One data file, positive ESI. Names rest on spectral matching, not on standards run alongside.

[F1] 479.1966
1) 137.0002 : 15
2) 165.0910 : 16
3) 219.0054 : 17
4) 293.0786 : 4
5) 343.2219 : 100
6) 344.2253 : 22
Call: Unassigned. RT 6.1 min.

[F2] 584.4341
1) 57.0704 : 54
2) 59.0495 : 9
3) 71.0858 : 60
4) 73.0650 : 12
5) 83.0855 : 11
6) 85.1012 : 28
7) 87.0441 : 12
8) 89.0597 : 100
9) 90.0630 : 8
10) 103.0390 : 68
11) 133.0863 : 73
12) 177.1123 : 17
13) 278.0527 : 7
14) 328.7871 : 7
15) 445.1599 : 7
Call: Ion C29H62NO10+, likely [M+NH4]+ of C29H58O10; structure open. Class: Carboxylic acids and derivatives. RT 6.1 min.
Structure candidates for C29H58O10 [M+NH4]+, most likely first: CCCCCCCCCCCCCOCCOCCOCCOCCOCCOCCOCCOCC(=O)O, p=0.50; something else, p=0.50
Peak assignments: 57.0704 C4H9+; 59.0495 C3H7O+; 71.0858 C5H11+; 73.0650 C4H9O+; 83.0855 C6H11+; 85.1012 C6H13+; 87.0441 C4H7O2+; 89.0597 C4H9O2+; 103.0390 C4H7O3+; 133.0863 C6H13O3+; 177.1123 C8H17O4+

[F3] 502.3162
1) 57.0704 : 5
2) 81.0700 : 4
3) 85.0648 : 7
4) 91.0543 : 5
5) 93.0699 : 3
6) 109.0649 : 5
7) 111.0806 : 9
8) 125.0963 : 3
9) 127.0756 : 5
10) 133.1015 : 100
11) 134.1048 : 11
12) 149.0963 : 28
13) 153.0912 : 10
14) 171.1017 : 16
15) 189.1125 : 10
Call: C29H40O6, [M+NH4]+: CCCc1ccc(C2OC(C(O)CO)C3OC(c4ccc(CCC)cc4)OC(CCC)C3O2)cc1 or an isomer (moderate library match). Compound class: Benzenoids / Benzene and substituted derivatives. RT 6.3 min.
Peak assignments: 85.0648 C5H9O+; 91.0543 C7H7+; 109.0649 C7H9O+; 133.1015 C10H13+; 149.0963 C10H13O+; 153.0912 C9H13O2+; 171.1017 C9H15O3+; 189.1125 C9H17O4+

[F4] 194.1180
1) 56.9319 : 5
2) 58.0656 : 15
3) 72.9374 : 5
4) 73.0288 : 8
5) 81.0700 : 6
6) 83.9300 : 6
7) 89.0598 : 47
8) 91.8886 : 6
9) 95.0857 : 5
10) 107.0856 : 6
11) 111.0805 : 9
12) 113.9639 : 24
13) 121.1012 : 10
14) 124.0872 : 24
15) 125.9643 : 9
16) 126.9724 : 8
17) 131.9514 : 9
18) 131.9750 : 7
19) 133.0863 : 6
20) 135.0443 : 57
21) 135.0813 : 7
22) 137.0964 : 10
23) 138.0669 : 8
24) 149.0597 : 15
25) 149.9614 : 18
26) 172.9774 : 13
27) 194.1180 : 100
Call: Composition C11H16NO2+; not identified further. RT 6.5 min.
Peak assignments: 58.0656 C3H8N+ loss of C8H8O2; 73.0288 C3H5O2+ loss of C8H11N; 81.0700 C6H9+ loss of C5H7NO2; 95.0857 C7H11+ loss of C4H5NO2; 107.0856 C8H11+ loss of C3H5NO2; 111.0805 C7H11O+ loss of C4H5NO; 121.1012 C9H13+ loss of C2H3NO2; 135.0443 C8H7O2+ loss of C3H9N; 135.0813 C9H11O+ loss of C2H5NO; 137.0964 C9H13O+ loss of C2H3NO; 138.0669 C8H10O2+•; 149.0597 C9H9O2+ loss of C2H7N; 194.1180 precursor

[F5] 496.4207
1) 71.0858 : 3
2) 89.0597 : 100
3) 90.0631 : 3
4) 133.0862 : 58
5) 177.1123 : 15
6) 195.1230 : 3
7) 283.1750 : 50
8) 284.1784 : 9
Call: Ion C26H58NO7+, likely [M+NH4]+ of C26H54O7; structure open. Class: Organooxygen compounds. RT 6.6 min.
Structure candidates for C26H54O7 [M+NH4]+, most likely first: 3,6,9,12,15,18-Hexaoxadotriacontan-1-ol, CCCCCCCCCCCCCCOCCOCCOCCOCCOCCOCCO, p=0.30; CCCCCCCCCCCCC(C)OCCOCCOCCOCCOCCOCCO (in silico), p=0.07; something else, p=0.63
Peak assignments: 283.1750 C12H27O7+

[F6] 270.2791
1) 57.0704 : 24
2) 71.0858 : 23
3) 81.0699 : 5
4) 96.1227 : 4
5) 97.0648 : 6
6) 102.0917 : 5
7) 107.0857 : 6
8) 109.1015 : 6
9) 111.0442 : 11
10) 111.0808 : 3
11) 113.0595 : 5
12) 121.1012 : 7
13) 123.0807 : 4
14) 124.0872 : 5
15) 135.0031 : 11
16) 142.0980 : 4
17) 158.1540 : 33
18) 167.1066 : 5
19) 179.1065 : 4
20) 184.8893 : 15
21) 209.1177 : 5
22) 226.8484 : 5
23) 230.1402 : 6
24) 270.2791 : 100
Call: Composition C17H36NO+; not identified further. RT 6.6 min.
Structure candidates for C17H35NO [M+H]+, most likely first: Capsi-amide, CC(=O)NCCCCCCCCCCCCC(C)C, p=0.13; N-octylnonanamide, CCCCCCCCNC(=O)CCCCCCCC, p=0.04; N-Methyl hexadecanamide, CCCCCCCCCCCCCCCC(=O)NC, p=0.03; 7-methyl-N-octyloctanamide, CCCCCCCCNC(=O)CCCCCC(C)C, p=0.03; something else, p=0.77
Peak assignments: 57.0704 C4H9+; 71.0858 C5H11+ loss of C12H25NO; 81.0699 C6H9+ loss of C11H27NO; 97.0648 C6H9O+ loss of C11H27N; 102.0917 C5H12NO+ loss of C12H24; 107.0857 C8H11+ loss of C9H25NO; 109.1015 C8H13+ loss of C9H23NO; 111.0808 C7H11O+ loss of C10H25N; 121.1012 C9H13+ loss of C8H23NO; 158.1540 C9H20NO+ loss of C8H16; 270.2791 precursor

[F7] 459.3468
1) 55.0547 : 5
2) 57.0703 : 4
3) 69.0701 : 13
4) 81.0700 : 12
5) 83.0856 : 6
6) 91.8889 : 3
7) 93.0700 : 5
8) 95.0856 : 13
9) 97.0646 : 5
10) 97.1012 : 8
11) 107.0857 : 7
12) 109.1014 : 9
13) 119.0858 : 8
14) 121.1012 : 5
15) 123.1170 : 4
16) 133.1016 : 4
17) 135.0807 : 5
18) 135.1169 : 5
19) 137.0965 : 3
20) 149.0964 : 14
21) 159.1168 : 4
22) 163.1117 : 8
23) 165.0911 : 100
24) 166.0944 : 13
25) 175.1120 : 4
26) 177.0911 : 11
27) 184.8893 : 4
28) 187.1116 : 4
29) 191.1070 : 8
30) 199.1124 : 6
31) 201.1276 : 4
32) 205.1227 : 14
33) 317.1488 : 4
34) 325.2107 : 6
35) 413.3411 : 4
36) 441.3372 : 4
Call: Composition C29H47O4+; not identified further. Class: Prenol lipids. RT 6.7 min.
Peak assignments: 55.0547 C4H7+; 69.0701 C5H9+; 81.0700 C6H9+; 83.0856 C6H11+; 93.0700 C7H9+; 95.0856 C7H11+; 97.0646 C6H9O+; 97.1012 C7H13+; 107.0857 C8H11+; 109.1014 C8H13+; 119.0858 C9H11+; 121.1012 C9H13+; 123.1170 C9H15+; 135.0807 C9H11O+; 135.1169 C10H15+; 149.0964 C10H13O+; 163.1117 C11H15O+; 165.0911 C10H13O2+; 175.1120 C12H15O+; 177.0911 C11H13O2+; 191.1070 C12H15O2+; 199.1124 C14H15O+; 201.1276 C14H17O+; 205.1227 C13H17O2+; 441.3372 C29H45O3+ loss of H2O

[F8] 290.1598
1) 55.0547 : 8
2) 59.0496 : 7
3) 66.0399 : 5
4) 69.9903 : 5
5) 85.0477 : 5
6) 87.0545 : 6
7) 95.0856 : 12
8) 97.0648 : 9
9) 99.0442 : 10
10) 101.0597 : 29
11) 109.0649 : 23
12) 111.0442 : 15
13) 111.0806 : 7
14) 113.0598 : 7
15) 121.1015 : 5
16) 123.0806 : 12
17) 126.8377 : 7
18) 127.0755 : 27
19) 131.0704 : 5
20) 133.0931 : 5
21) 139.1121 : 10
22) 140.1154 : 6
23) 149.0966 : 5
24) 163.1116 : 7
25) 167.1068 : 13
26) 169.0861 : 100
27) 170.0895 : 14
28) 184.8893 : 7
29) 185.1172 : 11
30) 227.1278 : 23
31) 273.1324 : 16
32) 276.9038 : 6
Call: Composition C13H24NO6+; not identified further. RT 6.7 min.
Peak assignments: 55.0547 C4H7+; 59.0496 C3H7O+; 95.0856 C7H11+ loss of C6H13NO6; 97.0648 C6H9O+ loss of C7H15NO5; 99.0442 C5H7O2+ loss of C8H17NO4; 101.0597 C5H9O2+ loss of C8H15NO4; 109.0649 C7H9O+ loss of C6H15NO5; 111.0442 C6H7O2+ loss of C7H17NO4; 111.0806 C7H11O+ loss of C6H13NO5; 113.0598 C6H9O2+ loss of C7H15NO4; 121.1015 C9H13+ loss of C4H11NO6; 123.0806 C8H11O+ loss of C5H13NO5; 127.0755 C7H11O2+ loss of C6H13NO4; 131.0704 C6H11O3+ loss of C7H13NO3; 139.1121 C9H15O+ loss of C4H9NO5; 149.0966 C10H13O+ loss of C3H11NO5; 163.1116 C11H15O+ loss of C2H9NO5; 167.1068 C10H15O2+ loss of C3H9NO4; 169.0861 C9H13O3+ loss of C4H11NO3; 185.1172 C10H17O3+ loss of C3H7NO3; 227.1278 C12H19O4+ loss of CH5NO2

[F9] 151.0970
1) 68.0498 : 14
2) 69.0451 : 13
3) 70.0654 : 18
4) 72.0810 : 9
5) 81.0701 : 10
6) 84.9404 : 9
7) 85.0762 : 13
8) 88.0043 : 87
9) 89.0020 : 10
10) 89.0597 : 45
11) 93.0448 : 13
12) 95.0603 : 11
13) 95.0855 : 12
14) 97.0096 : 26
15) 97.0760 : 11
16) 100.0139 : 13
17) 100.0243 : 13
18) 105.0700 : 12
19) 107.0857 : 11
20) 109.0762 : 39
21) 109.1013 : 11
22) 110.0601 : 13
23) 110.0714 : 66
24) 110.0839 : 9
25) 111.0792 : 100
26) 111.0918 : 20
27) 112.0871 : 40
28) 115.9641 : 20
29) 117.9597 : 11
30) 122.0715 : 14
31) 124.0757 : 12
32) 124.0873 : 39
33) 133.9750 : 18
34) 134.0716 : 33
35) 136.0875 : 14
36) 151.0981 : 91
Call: Composition C7H11N4+; not identified further. RT 6.7 min.
Peak assignments: 68.0498 C4H6N+ loss of C3H5N3; 69.0451 C3H5N2+ loss of C4H6N2; 70.0654 C4H8N+ loss of C3H3N3; 85.0762 C4H9N2+ loss of C3H2N2; 93.0448 C5H5N2+ loss of C2H6N2; 95.0603 C5H7N2+ loss of C2H4N2; 97.0760 C5H9N2+ loss of C2H2N2; 109.0762 C6H9N2+ loss of CH2N2; 110.0714 C5H8N3+ loss of C2H3N; 111.0918 C6H11N2+ loss of CN2; 112.0871 C5H10N3+ loss of C2HN; 122.0715 C6H8N3+ loss of CH3N; 124.0873 C6H10N3+ loss of HCN; 134.0716 C7H8N3+ loss of NH3; 151.0981 precursor

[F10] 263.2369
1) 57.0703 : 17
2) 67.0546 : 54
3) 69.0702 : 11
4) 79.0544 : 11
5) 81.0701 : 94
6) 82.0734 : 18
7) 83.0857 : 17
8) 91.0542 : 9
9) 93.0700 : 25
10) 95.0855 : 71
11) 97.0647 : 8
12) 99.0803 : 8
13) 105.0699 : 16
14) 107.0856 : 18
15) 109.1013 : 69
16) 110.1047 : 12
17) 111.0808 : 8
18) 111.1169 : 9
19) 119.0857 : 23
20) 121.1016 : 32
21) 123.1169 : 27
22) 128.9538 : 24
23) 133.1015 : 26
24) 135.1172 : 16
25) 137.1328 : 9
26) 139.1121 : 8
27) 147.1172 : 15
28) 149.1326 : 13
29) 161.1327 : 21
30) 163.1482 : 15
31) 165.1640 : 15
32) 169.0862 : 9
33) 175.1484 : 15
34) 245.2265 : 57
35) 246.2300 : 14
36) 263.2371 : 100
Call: Composition C18H31O+; not identified further. Class: Fatty Acyls. RT 6.7 min.
Peak assignments: 57.0703 C4H9+; 67.0546 C5H7+ loss of C13H24O; 69.0702 C5H9+ loss of C13H22O; 79.0544 C6H7+ loss of C12H24O; 81.0701 C6H9+ loss of C12H22O; 83.0857 C6H11+ loss of C12H20O; 91.0542 C7H7+ loss of C11H24O; 93.0700 C7H9+ loss of C11H22O; 95.0855 C7H11+ loss of C11H20O; 97.0647 C6H9O+ loss of C12H22; 99.0803 C6H11O+ loss of C12H20; 105.0699 C8H9+ loss of C10H22O; 107.0856 C8H11+ loss of C10H20O; 109.1013 C8H13+ loss of C10H18O; 111.0808 C7H11O+ loss of C11H20; 111.1169 C8H15+ loss of C10H16O; 119.0857 C9H11+ loss of C9H20O; 121.1016 C9H13+ loss of C9H18O; 123.1169 C9H15+ loss of C9H16O; 133.1015 C10H13+ loss of C8H18O; 135.1172 C10H15+ loss of C8H16O; 137.1328 C10H17+ loss of C8H14O; 139.1121 C9H15O+ loss of C9H16; 147.1172 C11H15+ loss of C7H16O; 149.1326 C11H17+ loss of C7H14O; 161.1327 C12H17+ loss of C6H14O; 163.1482 C12H19+ loss of C6H12O; 165.1640 C12H21+ loss of C6H10O; 175.1484 C13H19+ loss of C5H12O; 245.2265 C18H29+ loss of H2O; 263.2371 precursor

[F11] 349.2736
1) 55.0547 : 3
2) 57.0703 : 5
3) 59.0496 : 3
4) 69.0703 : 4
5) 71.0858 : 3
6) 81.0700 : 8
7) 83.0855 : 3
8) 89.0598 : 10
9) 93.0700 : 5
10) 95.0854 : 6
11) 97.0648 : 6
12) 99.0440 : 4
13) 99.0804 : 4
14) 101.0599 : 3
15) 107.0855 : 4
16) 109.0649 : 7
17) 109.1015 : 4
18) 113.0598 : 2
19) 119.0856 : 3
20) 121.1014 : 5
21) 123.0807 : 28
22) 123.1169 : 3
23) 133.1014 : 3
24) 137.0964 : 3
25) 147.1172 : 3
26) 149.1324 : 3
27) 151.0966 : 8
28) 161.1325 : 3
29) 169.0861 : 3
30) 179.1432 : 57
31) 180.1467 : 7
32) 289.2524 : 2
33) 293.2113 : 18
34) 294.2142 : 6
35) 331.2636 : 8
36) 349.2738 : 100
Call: Composition C22H37O3+; not identified further. RT 6.7 min.
Peak assignments: 55.0547 C4H7+; 57.0703 C4H9+; 59.0496 C3H7O+; 69.0703 C5H9+; 71.0858 C5H11+; 81.0700 C6H9+; 83.0855 C6H11+; 93.0700 C7H9+; 95.0854 C7H11+; 97.0648 C6H9O+; 99.0440 C5H7O2+; 99.0804 C6H11O+; 101.0599 C5H9O2+; 107.0855 C8H11+; 109.0649 C7H9O+; 109.1015 C8H13+; 113.0598 C6H9O2+; 119.0856 C9H11+; 121.1014 C9H13+; 123.0807 C8H11O+; 123.1169 C9H15+; 133.1014 C10H13+; 137.0964 C9H13O+; 147.1172 C11H15+; 149.1324 C11H17+; 161.1325 C12H17+ loss of C10H20O3; 169.0861 C9H13O3+ loss of C13H24; 179.1432 C12H19O+ loss of C10H18O2; 289.2524 C20H33O+ loss of C2H4O2; 293.2113 C18H29O3+ loss of C4H8; 331.2636 C22H35O2+ loss of H2O; 349.2738 precursor

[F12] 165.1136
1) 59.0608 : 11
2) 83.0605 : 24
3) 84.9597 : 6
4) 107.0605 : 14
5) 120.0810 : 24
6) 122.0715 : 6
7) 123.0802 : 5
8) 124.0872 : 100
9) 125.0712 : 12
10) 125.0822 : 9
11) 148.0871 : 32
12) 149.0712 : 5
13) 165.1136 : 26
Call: Composition C8H13N4+; not identified further. RT 6.7 min.
Peak assignments: 59.0608 C2H7N2+ loss of C6H6N2; 83.0605 C4H7N2+ loss of C4H6N2; 107.0605 C6H7N2+ loss of C2H6N2; 122.0715 C6H8N3+ loss of C2H5N; 124.0872 C6H10N3+ loss of C2H3N; 125.0822 C5H9N4+ loss of C3H4; 148.0871 C8H10N3+ loss of NH3; 165.1136 precursor

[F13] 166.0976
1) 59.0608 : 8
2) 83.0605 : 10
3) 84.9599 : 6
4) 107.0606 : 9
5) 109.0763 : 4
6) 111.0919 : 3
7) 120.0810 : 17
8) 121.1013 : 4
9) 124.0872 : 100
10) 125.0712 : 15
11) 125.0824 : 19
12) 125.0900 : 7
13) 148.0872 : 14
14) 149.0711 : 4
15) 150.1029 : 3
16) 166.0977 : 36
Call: Ion C8H12N3O+, likely [M+H]+ of C8H11N3O; structure open. RT 6.7 min.
Structure candidates for C8H11N3O [M+H]+, most likely first: N-(2,5-dimethylpyrimidin-4-yl)acetamide, CC(=O)Nc1nc(C)ncc1C (in silico), p=0.09; CC(=O)Nc1cnc(C)nc1C (in silico), p=0.04; CC(=O)Nc1nc(C)cnc1C (in silico), p=0.04; something else, p=0.83
Peak assignments: 59.0608 C2H7N2+ loss of C6H5NO; 83.0605 C4H7N2+ loss of C4H5NO; 107.0606 C6H7N2+ loss of C2H5NO; 124.0872 C6H10N3+ loss of C2H2O; 125.0712 C6H9N2O+ loss of C2H3N; 148.0872 C8H10N3+ loss of H2O; 166.0977 precursor

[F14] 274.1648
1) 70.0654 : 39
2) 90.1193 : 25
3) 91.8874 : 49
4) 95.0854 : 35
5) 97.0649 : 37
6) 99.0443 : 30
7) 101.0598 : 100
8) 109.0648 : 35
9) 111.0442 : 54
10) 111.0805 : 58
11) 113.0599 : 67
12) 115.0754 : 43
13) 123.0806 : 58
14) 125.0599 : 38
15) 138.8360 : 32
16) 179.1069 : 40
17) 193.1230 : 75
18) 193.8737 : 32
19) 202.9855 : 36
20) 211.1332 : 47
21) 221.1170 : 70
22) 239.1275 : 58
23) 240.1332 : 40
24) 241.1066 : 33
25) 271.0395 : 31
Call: Composition C13H24NO5+; not identified further. RT 6.7 min.
Peak assignments: 95.0854 C7H11+ loss of C6H13NO5; 97.0649 C6H9O+ loss of C7H15NO4; 99.0443 C5H7O2+ loss of C8H17NO3; 101.0598 C5H9O2+ loss of C8H15NO3; 109.0648 C7H9O+ loss of C6H15NO4; 111.0442 C6H7O2+ loss of C7H17NO3; 111.0805 C7H11O+ loss of C6H13NO4; 113.0599 C6H9O2+ loss of C7H15NO3; 115.0754 C6H11O2+ loss of C7H13NO3; 123.0806 C8H11O+ loss of C5H13NO4; 125.0599 C7H9O2+ loss of C6H15NO3; 179.1069 C11H15O2+ loss of C2H9NO3; 193.1230 C12H17O2+ loss of CH7NO3; 211.1332 C12H19O3+ loss of CH5NO2; 221.1170 C13H17O3+ loss of 2 H2O + NH3; 239.1275 C13H19O4+ loss of H2O + NH3

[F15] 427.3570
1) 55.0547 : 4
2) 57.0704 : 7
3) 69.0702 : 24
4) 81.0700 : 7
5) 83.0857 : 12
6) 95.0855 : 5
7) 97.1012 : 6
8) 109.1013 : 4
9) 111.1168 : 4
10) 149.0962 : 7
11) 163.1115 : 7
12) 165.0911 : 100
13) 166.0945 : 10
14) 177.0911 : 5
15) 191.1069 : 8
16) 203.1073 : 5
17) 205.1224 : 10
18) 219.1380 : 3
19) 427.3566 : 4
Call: Composition C29H47O2+; not identified further. Class: Prenol lipids. RT 6.8 min.
Peak assignments: 55.0547 C4H7+; 57.0704 C4H9+; 69.0702 C5H9+; 81.0700 C6H9+; 83.0857 C6H11+; 95.0855 C7H11+; 97.1012 C7H13+; 109.1013 C8H13+; 149.0962 C10H13O+; 163.1115 C11H15O+; 165.0911 C10H13O2+; 177.0911 C11H13O2+; 191.1069 C12H15O2+; 203.1073 C13H15O2+; 205.1224 C13H17O2+; 427.3566 precursor

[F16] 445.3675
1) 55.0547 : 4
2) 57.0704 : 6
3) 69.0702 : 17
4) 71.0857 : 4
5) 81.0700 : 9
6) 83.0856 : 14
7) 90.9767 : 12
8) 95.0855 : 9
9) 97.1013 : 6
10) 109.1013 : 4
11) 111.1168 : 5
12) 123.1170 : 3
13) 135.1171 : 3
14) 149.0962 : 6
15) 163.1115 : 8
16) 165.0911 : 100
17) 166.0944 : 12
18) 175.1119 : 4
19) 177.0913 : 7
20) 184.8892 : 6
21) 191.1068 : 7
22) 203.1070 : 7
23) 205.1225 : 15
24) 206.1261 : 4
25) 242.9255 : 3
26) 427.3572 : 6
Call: Composition C29H49O3+; not identified further. Class: Prenol lipids. RT 6.8 min.
Peak assignments: 55.0547 C4H7+; 57.0704 C4H9+; 69.0702 C5H9+; 81.0700 C6H9+; 83.0856 C6H11+; 95.0855 C7H11+; 97.1013 C7H13+; 111.1168 C8H15+; 149.0962 C10H13O+; 163.1115 C11H15O+; 165.0911 C10H13O2+; 177.0913 C11H13O2+; 191.1068 C12H15O2+; 203.1070 C13H15O2+; 205.1225 C13H17O2+; 427.3572 C29H47O2+ loss of H2O

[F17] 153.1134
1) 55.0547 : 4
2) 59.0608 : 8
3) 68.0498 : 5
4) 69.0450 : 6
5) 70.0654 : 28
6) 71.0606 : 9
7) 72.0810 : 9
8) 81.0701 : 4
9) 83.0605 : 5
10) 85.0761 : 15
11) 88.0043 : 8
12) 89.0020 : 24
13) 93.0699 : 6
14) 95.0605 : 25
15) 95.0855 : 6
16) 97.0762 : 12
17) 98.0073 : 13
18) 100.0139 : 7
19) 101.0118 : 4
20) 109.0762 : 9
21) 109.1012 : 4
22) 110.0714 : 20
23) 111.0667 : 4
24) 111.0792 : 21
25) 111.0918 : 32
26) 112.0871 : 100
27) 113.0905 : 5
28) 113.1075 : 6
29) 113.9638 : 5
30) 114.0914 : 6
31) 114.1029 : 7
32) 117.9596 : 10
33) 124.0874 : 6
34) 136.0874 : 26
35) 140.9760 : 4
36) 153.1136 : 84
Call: Composition C7H13N4+; not identified further. RT 6.9 min.
Peak assignments: 55.0547 C4H7+ loss of C3H6N4; 59.0608 C2H7N2+ loss of C5H6N2; 68.0498 C4H6N+ loss of C3H7N3; 69.0450 C3H5N2+ loss of C4H8N2; 70.0654 C4H8N+ loss of C3H5N3; 71.0606 C3H7N2+ loss of C4H6N2; 72.0810 C4H10N+ loss of C3H3N3; 83.0605 C4H7N2+ loss of C3H6N2; 85.0761 C4H9N2+ loss of C3H4N2; 95.0605 C5H7N2+ loss of C2H6N2; 97.0762 C5H9N2+ loss of C2H4N2; 109.0762 C6H9N2+ loss of CH4N2; 110.0714 C5H8N3+ loss of C2H5N; 111.0667 C4H7N4+ loss of C3H6; 111.0918 C6H11N2+ loss of CH2N2; 112.0871 C5H10N3+ loss of C2H3N; 113.1075 C6H13N2+ loss of CN2; 114.1029 C5H12N3+ loss of C2HN; 124.0874 C6H10N3+ loss of CH3N; 136.0874 C7H10N3+ loss of NH3; 153.1136 precursor

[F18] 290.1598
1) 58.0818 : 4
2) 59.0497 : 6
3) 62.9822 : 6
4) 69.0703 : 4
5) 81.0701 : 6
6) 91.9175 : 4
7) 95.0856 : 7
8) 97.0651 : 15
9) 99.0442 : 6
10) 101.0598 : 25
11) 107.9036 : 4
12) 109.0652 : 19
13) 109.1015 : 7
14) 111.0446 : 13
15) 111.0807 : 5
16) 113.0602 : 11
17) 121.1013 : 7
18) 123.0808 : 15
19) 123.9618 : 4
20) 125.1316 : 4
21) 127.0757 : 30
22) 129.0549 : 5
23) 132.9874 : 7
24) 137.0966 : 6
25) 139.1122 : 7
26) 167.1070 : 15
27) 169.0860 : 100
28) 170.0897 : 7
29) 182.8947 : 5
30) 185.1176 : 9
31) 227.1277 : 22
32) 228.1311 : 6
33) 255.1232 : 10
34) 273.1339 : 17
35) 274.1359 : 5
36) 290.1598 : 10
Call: Composition C13H24NO6+; not identified further. RT 7.0 min.
Peak assignments: 59.0497 C3H7O+; 69.0703 C5H9+; 81.0701 C6H9+; 95.0856 C7H11+ loss of C6H13NO6; 97.0651 C6H9O+ loss of C7H15NO5; 99.0442 C5H7O2+ loss of C8H17NO4; 101.0598 C5H9O2+ loss of C8H15NO4; 109.0652 C7H9O+ loss of C6H15NO5; 109.1015 C8H13+ loss of C5H11NO6; 111.0446 C6H7O2+ loss of C7H17NO4; 111.0807 C7H11O+ loss of C6H13NO5; 113.0602 C6H9O2+ loss of C7H15NO4; 121.1013 C9H13+ loss of C4H11NO6; 123.0808 C8H11O+ loss of C5H13NO5; 127.0757 C7H11O2+ loss of C6H13NO4; 129.0549 C6H9O3+ loss of C7H15NO3; 137.0966 C9H13O+ loss of C4H11NO5; 139.1122 C9H15O+ loss of C4H9NO5; 167.1070 C10H15O2+ loss of C3H9NO4; 169.0860 C9H13O3+ loss of C4H11NO3; 185.1176 C10H17O3+ loss of C3H7NO3; 227.1277 C12H19O4+ loss of CH5NO2; 255.1232 C13H19O5+ loss of H2O + NH3; 273.1339 C13H21O6+ loss of NH3; 290.1598 precursor
